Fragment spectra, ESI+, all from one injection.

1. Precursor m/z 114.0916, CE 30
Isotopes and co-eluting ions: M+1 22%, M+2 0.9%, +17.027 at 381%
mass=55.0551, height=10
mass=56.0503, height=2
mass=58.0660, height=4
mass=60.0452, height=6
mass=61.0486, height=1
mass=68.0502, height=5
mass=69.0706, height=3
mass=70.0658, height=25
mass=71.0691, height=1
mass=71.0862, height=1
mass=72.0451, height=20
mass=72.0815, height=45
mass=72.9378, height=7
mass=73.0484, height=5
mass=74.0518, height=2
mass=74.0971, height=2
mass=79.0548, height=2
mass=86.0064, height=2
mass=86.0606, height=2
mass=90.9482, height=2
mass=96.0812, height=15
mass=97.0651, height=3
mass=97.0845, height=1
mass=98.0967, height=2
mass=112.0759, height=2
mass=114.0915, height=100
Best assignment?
No annotation. Retention time: 729 s.

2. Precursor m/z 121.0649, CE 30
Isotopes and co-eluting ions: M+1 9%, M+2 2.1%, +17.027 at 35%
mass=53.0395, height=3 C4H5+ (C4H4O lost)
mass=55.0187, height=1
mass=58.9958, height=1
mass=72.0814, height=1
mass=73.0848, height=1
mass=74.0607, height=1
mass=74.0881, height=1
mass=75.0551, height=1
mass=76.0222, height=1
mass=76.0948, height=4
mass=88.9519, height=1
mass=91.0547, height=13 C7H7+ (CH2O lost)
mass=92.0580, height=1
mass=93.0703, height=27 C7H9+ (CO lost)
mass=94.0736, height=2
mass=95.0495, height=3 C6H7O+ (C2H2 lost)
mass=103.0545, height=20 C8H7+ (H2O lost)
mass=104.0579, height=2
mass=105.0451, height=2
mass=121.0649, height=100 C8H9O+ precursor
What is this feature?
Ion formula C8H9O+; adduct and structure open. (p = 1.00). Retention time: 730 s.

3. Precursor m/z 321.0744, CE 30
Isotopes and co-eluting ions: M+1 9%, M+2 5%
mass=100.0219, height=8 C4H6NS+
mass=105.0007, height=3
mass=130.0498, height=3
mass=146.0269, height=100 C5H8NO2S+
mass=147.0303, height=6
mass=148.0602, height=4 C5H10NO4+
mass=321.0745, height=2 C11H17N2O7S+ precursor
What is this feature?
Likely formula C11H16N2O7S ([M+H]+, ion C11H17N2O7S+). Likely class: Carboxylic acids and derivatives. (p = 0.98). Retention time: 730 s.
Candidates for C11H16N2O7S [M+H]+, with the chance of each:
CC1(C(=O)NC(CCC(=O)O)C(=O)O)NC(C(=O)O)CS1 (in silico) 0.11
O=C(O)CCC(NC(=O)C1CSCC(C(=O)O)N1)C(=O)O (in silico) 0.06
not listed 0.83

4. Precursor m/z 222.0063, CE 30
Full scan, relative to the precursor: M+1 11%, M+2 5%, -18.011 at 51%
mass=57.0707, height=8
mass=58.0660, height=4
mass=72.0815, height=5
mass=75.0916, height=3
mass=76.0222, height=4 C2H6NS+
mass=76.0948, height=9
mass=84.0813, height=4
mass=86.0064, height=20 C3H4NS+
mass=104.0167, height=14 C3H6NOS+
mass=114.0010, height=23 C4H4NOS+
mass=119.0492, height=4
mass=132.0113, height=100 C4H6NO2S+ (C2H2O4 lost)
mass=133.0147, height=4
mass=157.9906, height=9 C5H4NO3S+ (CH2O2 + H2O lost)
mass=160.0062, height=39 C5H6NO3S+ (CH2O3 lost)
mass=175.9835, height=7
mass=176.0011, height=8 C5H6NO4S+ (CH2O2 lost)
mass=178.0167, height=8 C5H8NO4S+ (CO2 lost)
mass=178.1225, height=5
mass=203.9961, height=9 C6H6NO5S+ (H2O lost)
mass=204.1125, height=6
mass=205.1153, height=20
Identity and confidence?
Tentative composition C6H8NO6S+. (p = 0.84). Retention time: 730 s.

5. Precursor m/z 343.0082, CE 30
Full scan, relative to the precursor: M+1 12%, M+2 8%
mass=72.0814, height=14 C4H10N+
mass=74.0244, height=17 C2H4NO2+
mass=86.0064, height=7 C3H4NS+
mass=88.0398, height=9 C3H6NO2+
mass=89.1079, height=18
mass=100.0218, height=10 C4H6NS+
mass=100.0397, height=13 C4H6NO2+
mass=105.0007, height=12 C3H5O2S+
mass=105.9782, height=16
mass=122.0271, height=69 C3H8NO2S+
mass=129.9780, height=7
mass=131.9937, height=51
mass=132.0113, height=35 C4H6NO2S+
mass=144.0112, height=15 C5H6NO2S+
mass=145.0190, height=23
mass=146.0269, height=31 C5H8NO2S+
mass=148.0061, height=12 C4H6NO3S+
mass=148.0337, height=8
mass=151.9833, height=26 C3H6NO2S2+
mass=158.0269, height=9 C6H8NO2S+
mass=160.0061, height=7 C5H6NO3S+
mass=175.9833, height=63 C5H6NO2S2+
mass=177.9989, height=77 C5H8NO2S2+
mass=181.1387, height=12
mass=189.0088, height=7
mass=202.0164, height=16 C7H8NO4S+
mass=203.9778, height=11 C6H6NO3S2+
mass=204.0323, height=18 C7H10NO4S+
mass=206.0116, height=7 C6H8NO5S+
mass=212.0949, height=30
mass=217.9938, height=8 C7H8NO3S2+
mass=221.9886, height=100 C6H8NO4S2+
mass=222.9919, height=8
mass=236.0042, height=16 C7H10NO4S2+
mass=269.1123, height=8
mass=297.1076, height=17
What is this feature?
Likely formula C9H14N2O6S3 ([M+H]+, ion C9H15N2O6S3+). (p = 0.92). Retention time: 731 s.
Candidates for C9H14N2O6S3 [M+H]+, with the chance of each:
NC(CSSCC1(C(=O)O)NC(C(=O)O)CS1)C(=O)O 0.43
not listed 0.57

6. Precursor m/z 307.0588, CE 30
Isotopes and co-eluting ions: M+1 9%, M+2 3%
mass=74.0243, height=2
mass=100.0218, height=9 C4H6NS+
mass=105.0007, height=3
mass=146.0268, height=100 C5H8NO2S+
mass=147.0302, height=5
mass=151.9833, height=3
mass=307.0590, height=3 C10H15N2O7S+ precursor
Identity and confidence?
Likely formula C10H14N2O7S ([M+H]+, ion C10H15N2O7S+). (p = 0.96). Retention time: 731 s.
Candidates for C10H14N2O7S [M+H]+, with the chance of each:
O=C(O)CC(NC(=O)C1CSCC(C(=O)O)N1)C(=O)O (in silico) 0.09
CC1(C(=O)NC(CC(=O)O)C(=O)O)NC(C(=O)O)CS1 (in silico) 0.08
not listed 0.83

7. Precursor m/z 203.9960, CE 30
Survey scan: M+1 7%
mass=57.0707, height=3
mass=58.9958, height=3
mass=70.0659, height=6
mass=72.0815, height=18
mass=74.0066, height=3
mass=76.0222, height=9
mass=84.0813, height=16
mass=86.0064, height=58 C3H4NS+
mass=100.0247, height=8
mass=104.0169, height=11 C3H6NOS+ (C3O4 lost)
mass=114.0010, height=100 C4H4NOS+ (C2H2O4 lost)
mass=120.0115, height=7 C3H6NO2S+ (C3O3 lost)
mass=126.0549, height=7
mass=129.9958, height=8 C4H4NO2S+ (C2H2O3 lost)
mass=130.0862, height=3
mass=132.0113, height=75 C4H6NO2S+ (C2O3 lost)
mass=133.0146, height=3
mass=138.0547, height=7
mass=142.0861, height=31
mass=144.0653, height=4
mass=149.0233, height=12
mass=157.9904, height=67 C5H4NO3S+ (CH2O2 lost)
mass=158.0269, height=7
mass=160.0060, height=11 C5H6NO3S+ (CO2 lost)
mass=174.0217, height=6
mass=176.0011, height=12 C5H6NO4S+ (CO lost)
mass=178.0166, height=7
mass=179.9808, height=6
mass=184.0061, height=6
mass=186.0217, height=4
mass=188.0918, height=12
mass=197.9915, height=22
mass=199.9890, height=3
mass=202.0168, height=8
mass=202.1068, height=7
mass=203.9958, height=26 C6H6NO5S+ precursor
What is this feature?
Ion formula C6H6NO5S+; adduct and structure open. (p = 0.91). Retention time: 732 s.

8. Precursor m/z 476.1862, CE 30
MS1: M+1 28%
mass=70.0658, height=2
mass=72.0815, height=7
mass=76.0763, height=8
mass=81.0340, height=2
mass=84.0450, height=4
mass=86.0969, height=8
mass=89.1077, height=11
mass=93.1212, height=2
mass=98.0604, height=6 C5H8NO+
mass=102.0552, height=15 C4H8NO2+
mass=116.0707, height=16 C5H10NO2+
mass=126.0550, height=18 C6H8NO2+
mass=129.1023, height=4 C6H13N2O+
mass=130.0499, height=11 C5H8NO3+
mass=132.1017, height=9
mass=133.0277, height=39
mass=138.0548, height=100 C7H8NO2+
mass=139.0581, height=10
mass=144.0654, height=33 C6H10NO3+
mass=148.0603, height=74 C5H10NO4+
mass=168.0653, height=30 C8H10NO3+
mass=186.0758, height=17 C8H12NO4+
mass=230.9947, height=2
mass=248.0217, height=5
mass=301.1389, height=15 C13H21N2O6+
Which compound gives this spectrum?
Tentative: (anNAM)-Ae (C19H29N3O11, [M+H]+), N(C(=O)C(C)NC(=O)C(C)OC1C(O)C2COC(O2)C1NC(C)=O)C(CCC(=O)O)C(=O)O, or a close isomer. Retention time: 732 s.

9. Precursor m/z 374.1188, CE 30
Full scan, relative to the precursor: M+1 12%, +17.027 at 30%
mass=70.0294, height=7 C3H4NO+
mass=72.0815, height=14 C4H10N+
mass=74.0066, height=13
mass=76.0763, height=12 C3H10NO+
mass=83.0609, height=8 C4H7N2+
mass=84.0449, height=20 C4H6NO+
mass=84.0812, height=8 C5H10N+
mass=88.0397, height=15 C3H6NO2+
mass=89.1078, height=47 C4H13N2+
mass=102.0552, height=11 C4H8NO2+
mass=129.1022, height=8 C6H13N2O+
mass=130.0499, height=12 C5H8NO3+
mass=148.0602, height=15 C5H10NO4+
mass=153.0657, height=6 C7H9N2O2+
mass=177.9991, height=9 C4H4NO7+
mass=181.0605, height=19 C8H9N2O3+
mass=199.0711, height=56 C8H11N2O4+
mass=200.0745, height=5
mass=209.0554, height=11 C9H9N2O4+
mass=221.9885, height=8 C5H4NO9+
mass=223.0375, height=5
mass=227.0658, height=8 C9H11N2O5+
mass=241.0814, height=14 C10H13N2O5+
mass=245.0762, height=7
mass=258.1080, height=8 C10H16N3O5+
mass=259.0920, height=21 C10H15N2O6+
mass=264.0972, height=5 C12H14N3O4+
mass=285.1805, height=5
mass=292.0921, height=8 C13H14N3O5+ (CH6O4 lost)
mass=293.0760, height=5
mass=310.1026, height=11 C13H16N3O6+ (CH2O2 + H2O lost)
mass=328.1132, height=12 C13H18N3O7+ (CH2O2 lost)
mass=338.0970, height=8
mass=355.1719, height=6
mass=356.1081, height=36 C14H18N3O8+ (H2O lost)
mass=374.1186, height=100 C14H20N3O9+ precursor
Annotation?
Tentative composition C14H20N3O9+. (p = 0.79). Retention time: 734 s.

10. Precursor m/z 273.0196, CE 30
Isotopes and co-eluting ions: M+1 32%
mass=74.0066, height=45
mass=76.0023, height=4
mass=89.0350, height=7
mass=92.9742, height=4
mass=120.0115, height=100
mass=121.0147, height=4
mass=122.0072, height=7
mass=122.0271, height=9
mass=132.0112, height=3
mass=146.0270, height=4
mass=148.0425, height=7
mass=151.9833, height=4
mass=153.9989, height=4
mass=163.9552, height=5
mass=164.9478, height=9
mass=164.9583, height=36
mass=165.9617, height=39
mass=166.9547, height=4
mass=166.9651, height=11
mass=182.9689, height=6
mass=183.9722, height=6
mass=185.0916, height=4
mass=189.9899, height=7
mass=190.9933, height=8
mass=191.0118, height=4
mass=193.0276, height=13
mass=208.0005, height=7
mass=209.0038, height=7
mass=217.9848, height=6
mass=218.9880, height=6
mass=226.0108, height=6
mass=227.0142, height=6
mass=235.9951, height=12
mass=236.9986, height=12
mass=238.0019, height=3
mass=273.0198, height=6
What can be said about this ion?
No confident match or formula. Retention time: 743 s.

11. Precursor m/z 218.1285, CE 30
mass=70.0658, height=5 C4H8N+
mass=72.0815, height=76 C4H10N+
mass=89.1078, height=7
mass=95.0495, height=4
mass=105.0450, height=3
mass=131.1178, height=6
mass=141.0002, height=4
mass=142.9962, height=20
mass=147.0551, height=8 C8H7N2O+ (C4H9N lost)
mass=160.0227, height=10
mass=173.0707, height=3
mass=201.1020, height=100 C12H13N2O+ (NH3 lost)
mass=202.1055, height=14
mass=218.1284, height=7 C12H16N3O+ precursor
Which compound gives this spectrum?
Likely formula C12H15N3O ([M+H]+, ion C12H16N3O+). (p = 0.95). Retention time: 747 s.
Candidates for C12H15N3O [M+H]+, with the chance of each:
3-(4-aminobutyl)quinazolin-4-one, NCCCCn1cnc2ccccc2c1=O 0.12
N-(4-aminobutyl)-4-cyanobenzamide, N#Cc1ccc(C(=O)NCCCCN)cc1 (in silico) 0.04
not listed 0.84

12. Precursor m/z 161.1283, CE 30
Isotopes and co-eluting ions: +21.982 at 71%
mass=70.0657, height=5 C4H8N+ (C3H9NO2 lost)
mass=72.0815, height=56 C4H10N+ (C3H7NO2 lost)
mass=73.0848, height=4
mass=74.0518, height=8
mass=74.0881, height=4
mass=84.0813, height=4 C5H10N+ (C2H7NO2 lost)
mass=91.1144, height=7
mass=98.0968, height=32 C6H12N+ (CH5NO2 lost)
mass=99.1000, height=4
mass=100.0218, height=5
mass=100.0760, height=3
mass=102.0553, height=10 C4H8NO2+ (C3H9N lost)
mass=102.1100, height=5
mass=115.1231, height=4
mass=116.0982, height=73
mass=117.1015, height=7
mass=118.1050, height=6
mass=142.0866, height=7
mass=142.9960, height=3
mass=143.1087, height=5
mass=144.1018, height=100 C7H14NO2+ (NH3 lost)
mass=145.1051, height=19
mass=146.0270, height=8
mass=146.1083, height=12
mass=159.0918, height=4
mass=159.1401, height=37
mass=161.1282, height=50 C7H17N2O2+ precursor
Which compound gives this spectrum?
Ion formula C7H17N2O2+; adduct and structure open. (p = 0.99). Retention time: 748 s.

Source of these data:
Organism: Mus musculus gut microbiota
Instrument: Thermo Q Exactive Orbitrap
Sample: material: culture medium of fecal microbiota; treatment: 13C-inulin; method: HILIC positive mode; dose: 4 g/L; time: 24 h; matrix: Media
Data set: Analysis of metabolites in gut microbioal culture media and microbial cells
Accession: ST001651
